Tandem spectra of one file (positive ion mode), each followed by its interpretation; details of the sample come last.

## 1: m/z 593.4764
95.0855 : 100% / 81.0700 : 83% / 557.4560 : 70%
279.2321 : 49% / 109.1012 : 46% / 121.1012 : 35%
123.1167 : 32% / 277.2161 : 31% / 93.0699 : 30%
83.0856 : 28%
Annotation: Tentative composition C36H65O6+. Confidence 0.78. RT = 409 s.
Peak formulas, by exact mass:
m/z 81.0700 C6H9+
m/z 83.0856 C6H11+
m/z 93.0699 C7H9+
m/z 95.0855 C7H11+
m/z 109.1012 C8H13+
m/z 121.1012 C9H13+
m/z 123.1167 C9H15+
m/z 277.2161 C18H29O2+
m/z 279.2321 C18H31O2+
m/z 557.4560 C36H61O4+

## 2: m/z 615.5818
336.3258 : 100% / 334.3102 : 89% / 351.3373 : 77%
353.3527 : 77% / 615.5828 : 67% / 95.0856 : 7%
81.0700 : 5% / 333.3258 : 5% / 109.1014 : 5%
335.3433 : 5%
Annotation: C40H75N2O2+; most likely C40H74N2O2 as [M+H]+. No structure assigned. Class: Fatty Acyls. Confidence 0.95. RT = 509 s.
Peak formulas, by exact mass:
m/z 81.0700 C6H9+
m/z 95.0856 C7H11+
m/z 109.1014 C8H13+
m/z 333.3258 C22H41N2+
m/z 334.3102 C22H40NO+
m/z 335.3433 C22H43N2+
m/z 336.3258 C22H42NO+
m/z 351.3373 C22H43N2O+
m/z 353.3527 C22H45N2O+
m/z 615.5828 precursor
Possible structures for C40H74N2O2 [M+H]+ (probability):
CCCCCC=CCC=CCCCCCCCC(=O)NCCCCNC(=O)CCCCCCCC=CCCCCCCCC (in silico), p=0.18
CCCCCC=CCC=CCCCCCCCC(=O)NCC(C)CNC(=O)CCCCCCCC=CCCCCCCCC (in silico), p=0.05
other, p=0.77

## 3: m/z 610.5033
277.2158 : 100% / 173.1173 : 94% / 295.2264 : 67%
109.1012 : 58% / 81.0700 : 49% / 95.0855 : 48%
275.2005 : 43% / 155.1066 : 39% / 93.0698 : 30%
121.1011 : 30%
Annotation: C36H68NO6+; most likely C36H64O6 as [M+NH4]+. No structure assigned. Class: Fatty Acyls. Confidence 0.96. RT = 440 s.
Peak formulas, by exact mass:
m/z 81.0700 C6H9+
m/z 93.0698 C7H9+
m/z 95.0855 C7H11+
m/z 109.1012 C8H13+
m/z 121.1011 C9H13+
m/z 155.1066 C9H15O2+
m/z 173.1173 C9H17O3+
m/z 275.2005 C18H27O2+
m/z 277.2158 C18H29O2+
m/z 295.2264 C18H31O3+

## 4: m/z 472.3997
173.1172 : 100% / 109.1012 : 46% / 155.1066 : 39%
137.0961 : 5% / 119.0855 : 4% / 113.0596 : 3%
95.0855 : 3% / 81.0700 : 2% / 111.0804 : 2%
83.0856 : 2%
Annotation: Tentative composition C27H54NO5+. Another ion of the same compound would help confirm this. Confidence 0.50. RT = 413 s.
Peak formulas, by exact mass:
m/z 109.1012 C8H13+
m/z 119.0855 C9H11+
m/z 137.0961 C9H13O+
m/z 155.1066 C9H15O2+
m/z 173.1172 C9H17O3+

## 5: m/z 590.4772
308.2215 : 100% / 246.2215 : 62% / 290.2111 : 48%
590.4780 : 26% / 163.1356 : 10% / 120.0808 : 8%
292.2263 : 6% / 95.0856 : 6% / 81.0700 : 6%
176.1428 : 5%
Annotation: Composition C36H64NO5+; not identified further. Confidence 0.93. RT = 449 s.
Peak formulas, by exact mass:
m/z 81.0700 C6H9+
m/z 95.0856 C7H11+
m/z 120.0808 C8H10N+
m/z 176.1428 C12H18N+
m/z 246.2215 C17H28N+
m/z 290.2111 C18H28NO2+
m/z 292.2263 C18H30NO2+
m/z 308.2215 C18H30NO3+
m/z 590.4780 precursor

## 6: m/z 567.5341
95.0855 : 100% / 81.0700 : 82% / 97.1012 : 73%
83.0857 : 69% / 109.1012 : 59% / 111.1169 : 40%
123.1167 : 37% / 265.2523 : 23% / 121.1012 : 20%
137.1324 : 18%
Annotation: Composition C36H71O4+; not identified further. Class: Fatty Acyls. Confidence 0.92. RT = 501 s.
Peak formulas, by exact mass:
m/z 81.0700 C6H9+
m/z 83.0857 C6H11+
m/z 95.0855 C7H11+
m/z 97.1012 C7H13+
m/z 109.1012 C8H13+
m/z 111.1169 C8H15+
m/z 121.1012 C9H13+
m/z 123.1167 C9H15+
m/z 137.1324 C10H17+
m/z 265.2523 C18H33O+

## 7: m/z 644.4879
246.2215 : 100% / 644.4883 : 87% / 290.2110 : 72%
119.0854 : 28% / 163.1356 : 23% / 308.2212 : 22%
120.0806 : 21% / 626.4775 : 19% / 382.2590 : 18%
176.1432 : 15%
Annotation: Formula only (level 4): ion C39H66NO6+; adduct uncertain. RT = 444 s.
Peak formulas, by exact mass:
m/z 119.0854 C9H11+
m/z 120.0806 C8H10N+
m/z 163.1356 C11H17N+•
m/z 176.1432 C12H18N+
m/z 246.2215 C17H28N+
m/z 290.2110 C18H28NO2+
m/z 308.2212 C18H30NO3+
m/z 382.2590 C21H36NO5+
m/z 626.4775 C39H64NO5+
m/z 644.4883 precursor

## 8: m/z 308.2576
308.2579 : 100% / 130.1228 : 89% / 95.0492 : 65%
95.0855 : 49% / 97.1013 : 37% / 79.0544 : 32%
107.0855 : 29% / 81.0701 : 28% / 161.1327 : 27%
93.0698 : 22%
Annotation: Composition C19H34NO2+; not identified further. Confidence 0.99. RT = 336 s.
Peak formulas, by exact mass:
m/z 79.0544 C6H7+
m/z 81.0701 C6H9+
m/z 93.0698 C7H9+
m/z 95.0492 C6H7O+
m/z 95.0855 C7H11+
m/z 97.1013 C7H13+
m/z 107.0855 C8H11+
m/z 130.1228 C7H16NO+
m/z 161.1327 C12H17+
m/z 308.2579 precursor

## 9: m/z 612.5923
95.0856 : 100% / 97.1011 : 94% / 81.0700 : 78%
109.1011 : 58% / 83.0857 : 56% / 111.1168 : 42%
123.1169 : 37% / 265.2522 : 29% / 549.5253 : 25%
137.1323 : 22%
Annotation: C38H78NO4+; most likely C38H74O4 as [M+NH4]+. No structure assigned. Confidence 0.99. RT = 503 s.
Peak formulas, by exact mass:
m/z 81.0700 C6H9+
m/z 83.0857 C6H11+
m/z 95.0856 C7H11+
m/z 97.1011 C7H13+
m/z 109.1011 C8H13+
m/z 111.1168 C8H15+
m/z 123.1169 C9H15+
m/z 137.1323 C10H17+
m/z 265.2522 C18H33O+
m/z 549.5253 C36H69O3+

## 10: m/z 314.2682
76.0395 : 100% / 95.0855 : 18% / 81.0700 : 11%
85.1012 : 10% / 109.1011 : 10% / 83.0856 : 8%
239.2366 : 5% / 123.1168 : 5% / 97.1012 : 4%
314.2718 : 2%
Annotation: Putatively N-palmitoylglycine (C18H35NO3, [M+H]+): CCCCCCCCCCCCCCCC(=O)NCC(=O)O The spectrum does not place double bonds or branches. RT = 354 s.
Peak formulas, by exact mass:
m/z 76.0395 C2H6NO2+
m/z 81.0700 C6H9+
m/z 83.0856 C6H11+
m/z 85.1012 C6H13+
m/z 95.0855 C7H11+
m/z 97.1012 C7H13+
m/z 109.1011 C8H13+
m/z 123.1168 C9H15+
m/z 239.2366 C16H31O+
m/z 314.2718 precursor

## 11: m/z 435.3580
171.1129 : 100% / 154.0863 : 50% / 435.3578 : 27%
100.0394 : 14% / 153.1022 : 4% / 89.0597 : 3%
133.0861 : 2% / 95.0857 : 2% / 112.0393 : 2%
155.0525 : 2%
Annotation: Tentative composition C26H47N2O3+. Confidence 0.70. RT = 381 s.
Peak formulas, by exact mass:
m/z 100.0394 C4H6NO2+
m/z 154.0863 C8H12NO2+
m/z 171.1129 C8H15N2O2+
m/z 435.3578 precursor

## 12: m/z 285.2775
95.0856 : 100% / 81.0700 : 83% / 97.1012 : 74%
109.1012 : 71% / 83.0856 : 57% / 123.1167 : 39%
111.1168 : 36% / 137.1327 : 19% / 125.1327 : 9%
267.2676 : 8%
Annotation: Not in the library, but it fragments like FA 18:2 offset by +4.0313 = +H4. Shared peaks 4, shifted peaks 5. Formula C18H36O2, [M+H]+. Reads as four more hydrogens. The scaffold is a hypothesis. RT = 267 s.
Peak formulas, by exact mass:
m/z 81.0700 C6H9+
m/z 83.0856 C6H11+
m/z 95.0856 C7H11+
m/z 97.1012 C7H13+
m/z 109.1012 C8H13+
m/z 111.1168 C8H15+
m/z 123.1167 C9H15+
m/z 125.1327 C9H17+
m/z 137.1327 C10H17+

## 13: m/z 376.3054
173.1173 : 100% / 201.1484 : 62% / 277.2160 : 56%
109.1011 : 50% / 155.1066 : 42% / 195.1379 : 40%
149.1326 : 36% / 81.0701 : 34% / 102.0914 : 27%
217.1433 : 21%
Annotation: Composition C20H42NO5+; not identified further. Confidence 0.91. RT = 262 s.
Peak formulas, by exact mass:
m/z 81.0701 C6H9+
m/z 109.1011 C8H13+
m/z 149.1326 C11H17+
m/z 155.1066 C9H15O2+
m/z 173.1173 C9H17O3+
m/z 195.1379 C12H19O2+
m/z 201.1484 C11H21O3+
m/z 217.1433 C11H21O4+
m/z 277.2160 C18H29O2+

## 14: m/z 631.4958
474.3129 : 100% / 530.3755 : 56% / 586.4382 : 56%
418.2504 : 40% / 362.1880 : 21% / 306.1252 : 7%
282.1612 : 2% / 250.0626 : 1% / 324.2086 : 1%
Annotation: No annotation. RT = 491 s

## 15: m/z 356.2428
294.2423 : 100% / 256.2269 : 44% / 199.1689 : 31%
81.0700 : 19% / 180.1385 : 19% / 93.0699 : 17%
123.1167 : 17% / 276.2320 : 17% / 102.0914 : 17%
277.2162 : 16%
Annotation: C19H34NO5+; most likely C19H33NO5 as [M+H]+. No structure assigned. Confidence 0.70. RT = 243 s.
Peak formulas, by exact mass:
m/z 81.0700 C6H9+
m/z 93.0699 C7H9+
m/z 102.0914 C5H12NO+
m/z 123.1167 C9H15+
m/z 180.1385 C11H18NO+
m/z 199.1689 C12H23O2+
m/z 256.2269 C15H30NO2+
m/z 276.2320 C18H30NO+
m/z 277.2162 C18H29O2+
m/z 294.2423 C18H32NO2+

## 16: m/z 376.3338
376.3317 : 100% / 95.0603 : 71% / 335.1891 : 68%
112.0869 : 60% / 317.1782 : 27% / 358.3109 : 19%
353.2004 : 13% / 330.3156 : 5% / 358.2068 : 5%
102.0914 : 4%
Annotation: [M+H]+ of FA 18:1 amide of histamine, C23H41N3O; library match, given at the level the spectrum supports. (N-acyl amide). RT = 311 s.
Peak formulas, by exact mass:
m/z 95.0603 C5H7N2+
m/z 112.0869 C5H10N3+
m/z 376.3317 precursor

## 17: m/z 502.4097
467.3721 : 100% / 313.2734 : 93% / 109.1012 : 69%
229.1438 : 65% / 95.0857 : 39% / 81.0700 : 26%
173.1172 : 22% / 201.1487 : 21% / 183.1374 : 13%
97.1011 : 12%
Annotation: Tentative composition C28H56NO6+. RT = 432 s.
Peak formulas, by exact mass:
m/z 81.0700 C6H9+
m/z 95.0857 C7H11+
m/z 97.1011 C7H13+
m/z 109.1012 C8H13+
m/z 173.1172 C9H17O3+
m/z 183.1374 C11H19O2+
m/z 201.1487 C11H21O3+
m/z 229.1438 C12H21O4+
m/z 313.2734 C19H37O3+
m/z 467.3721 C28H51O5+

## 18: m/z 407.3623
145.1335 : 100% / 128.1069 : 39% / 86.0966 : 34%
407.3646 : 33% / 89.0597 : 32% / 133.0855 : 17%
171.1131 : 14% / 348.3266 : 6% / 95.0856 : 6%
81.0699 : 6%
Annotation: C25H47N2O2+; most likely C25H46N2O2 as [M+H]+. No structure assigned. Class: Carboximidic acids and derivatives. Confidence 0.90. RT = 347 s.
Peak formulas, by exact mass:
m/z 81.0699 C6H9+
m/z 86.0966 C5H12N+
m/z 95.0856 C7H11+
m/z 128.1069 C7H14NO+
m/z 145.1335 C7H17N2O+
m/z 171.1131 C8H15N2O2+
m/z 348.3266 C23H42NO+
m/z 407.3646 precursor

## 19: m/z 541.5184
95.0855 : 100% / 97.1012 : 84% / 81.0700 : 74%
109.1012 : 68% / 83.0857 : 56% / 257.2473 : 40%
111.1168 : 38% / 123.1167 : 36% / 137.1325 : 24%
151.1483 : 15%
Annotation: Composition C34H69O4+; not identified further. Confidence 1.00. RT = 501 s.
Peak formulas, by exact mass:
m/z 81.0700 C6H9+
m/z 83.0857 C6H11+
m/z 95.0855 C7H11+
m/z 97.1012 C7H13+
m/z 109.1012 C8H13+
m/z 111.1168 C8H15+
m/z 123.1167 C9H15+
m/z 137.1325 C10H17+
m/z 151.1483 C11H19+
m/z 257.2473 C16H33O2+

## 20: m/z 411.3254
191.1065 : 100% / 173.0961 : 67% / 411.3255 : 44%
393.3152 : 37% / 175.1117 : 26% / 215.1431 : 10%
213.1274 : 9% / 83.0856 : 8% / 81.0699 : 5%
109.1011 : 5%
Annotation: Composition C28H43O2+; not identified further. Class: Steroids and steroid derivatives. Confidence 1.00. RT = 405 s.
Peak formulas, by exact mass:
m/z 81.0699 C6H9+
m/z 83.0856 C6H11+
m/z 109.1011 C8H13+
m/z 173.0961 C12H13O+
m/z 175.1117 C12H15O+
m/z 191.1065 C12H15O2+
m/z 213.1274 C15H17O+
m/z 215.1431 C15H19O+
m/z 393.3152 C28H41O+
m/z 411.3255 precursor

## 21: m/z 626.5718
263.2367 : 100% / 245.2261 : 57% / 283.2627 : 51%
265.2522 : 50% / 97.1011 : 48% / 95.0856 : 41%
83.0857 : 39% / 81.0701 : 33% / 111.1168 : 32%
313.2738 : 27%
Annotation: C38H76NO5+; most likely C38H72O5 as [M+NH4]+. No structure assigned. Class: Fatty Acyls. Confidence 0.89. RT = 471 s.
Peak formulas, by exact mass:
m/z 81.0701 C6H9+
m/z 83.0857 C6H11+
m/z 95.0856 C7H11+
m/z 97.1011 C7H13+
m/z 111.1168 C8H15+
m/z 245.2261 C18H29+
m/z 263.2367 C18H31O+
m/z 265.2522 C18H33O+
m/z 283.2627 C18H35O2+
m/z 313.2738 C19H37O3+

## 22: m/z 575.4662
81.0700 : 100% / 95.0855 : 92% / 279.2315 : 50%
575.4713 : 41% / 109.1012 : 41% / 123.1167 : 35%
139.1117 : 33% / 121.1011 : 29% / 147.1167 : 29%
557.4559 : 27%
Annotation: Tentative composition C36H63O5+. Confidence 0.78. RT = 392 s.
Peak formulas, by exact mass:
m/z 81.0700 C6H9+
m/z 95.0855 C7H11+
m/z 109.1012 C8H13+
m/z 121.1011 C9H13+
m/z 123.1167 C9H15+
m/z 139.1117 C9H15O+
m/z 147.1167 C11H15+
m/z 279.2315 C18H31O2+
m/z 557.4559 C36H61O4+
m/z 575.4713 precursor

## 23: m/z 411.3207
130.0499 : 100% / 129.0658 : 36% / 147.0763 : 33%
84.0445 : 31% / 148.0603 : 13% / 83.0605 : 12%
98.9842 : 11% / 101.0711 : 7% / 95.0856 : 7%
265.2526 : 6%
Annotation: C23H43N2O4+; most likely C23H42N2O4 as [M+H]+. No structure assigned. Class: Carboxylic acids and derivatives. Confidence 0.97. RT = 333 s.
Peak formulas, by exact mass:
m/z 83.0605 C4H7N2+
m/z 84.0445 C4H6NO+
m/z 95.0856 C7H11+
m/z 101.0711 C4H9N2O+
m/z 129.0658 C5H9N2O2+
m/z 130.0499 C5H8NO3+
m/z 147.0763 C5H11N2O3+
m/z 148.0603 C5H10NO4+
m/z 265.2526 C18H33O+

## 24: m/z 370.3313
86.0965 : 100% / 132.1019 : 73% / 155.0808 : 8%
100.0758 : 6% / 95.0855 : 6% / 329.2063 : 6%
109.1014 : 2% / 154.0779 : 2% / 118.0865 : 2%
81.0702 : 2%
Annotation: C22H44NO3+; most likely C22H43NO3 as [M+H]+. No structure assigned. Class: Carboxylic acids and derivatives. Confidence 0.98. RT = 398 s.
Peak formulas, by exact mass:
m/z 86.0965 C5H12N+
m/z 95.0855 C7H11+
m/z 100.0758 C5H10NO+
m/z 132.1019 C6H14NO2+
Possible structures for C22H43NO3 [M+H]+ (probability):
Leu-C16:0, CCCCCCCCCCCCCCCC(=O)NC(CC(C)C)C(=O)O, p=0.30
N-Palmitoyl isoleucine, CCCCCCCCCCCCCCCC(=O)NC(C(=O)O)C(C)CC, p=0.09
other, p=0.61

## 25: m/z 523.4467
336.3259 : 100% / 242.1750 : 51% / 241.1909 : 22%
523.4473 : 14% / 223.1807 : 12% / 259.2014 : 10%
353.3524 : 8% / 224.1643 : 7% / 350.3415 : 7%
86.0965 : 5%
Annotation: Tentative composition C31H59N2O4+. Confidence 0.75. RT = 370 s.
Peak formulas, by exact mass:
m/z 86.0965 C5H12N+
m/z 223.1807 C13H23N2O+
m/z 224.1643 C13H22NO2+
m/z 241.1909 C13H25N2O2+
m/z 242.1750 C13H24NO3+
m/z 259.2014 C13H27N2O3+
m/z 336.3259 C22H42NO+
m/z 350.3415 C23H44NO+
m/z 353.3524 C22H45N2O+
m/z 523.4473 precursor

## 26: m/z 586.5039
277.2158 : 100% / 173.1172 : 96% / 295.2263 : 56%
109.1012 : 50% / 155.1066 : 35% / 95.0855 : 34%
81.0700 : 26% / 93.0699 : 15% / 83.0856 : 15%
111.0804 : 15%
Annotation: C34H68NO6+; most likely C34H64O6 as [M+NH4]+. No structure assigned. Confidence 0.95. RT = 451 s.
Peak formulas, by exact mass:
m/z 81.0700 C6H9+
m/z 83.0856 C6H11+
m/z 93.0699 C7H9+
m/z 95.0855 C7H11+
m/z 109.1012 C8H13+
m/z 111.0804 C7H11O+
m/z 155.1066 C9H15O2+
m/z 173.1172 C9H17O3+
m/z 277.2158 C18H29O2+
m/z 295.2263 C18H31O3+

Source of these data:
Organism or sample type: Homo sapiens
Instrument: Q Exactive
Sample: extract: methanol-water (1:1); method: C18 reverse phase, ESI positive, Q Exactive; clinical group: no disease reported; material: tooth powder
Project: phase2 1000 teeth
Accession: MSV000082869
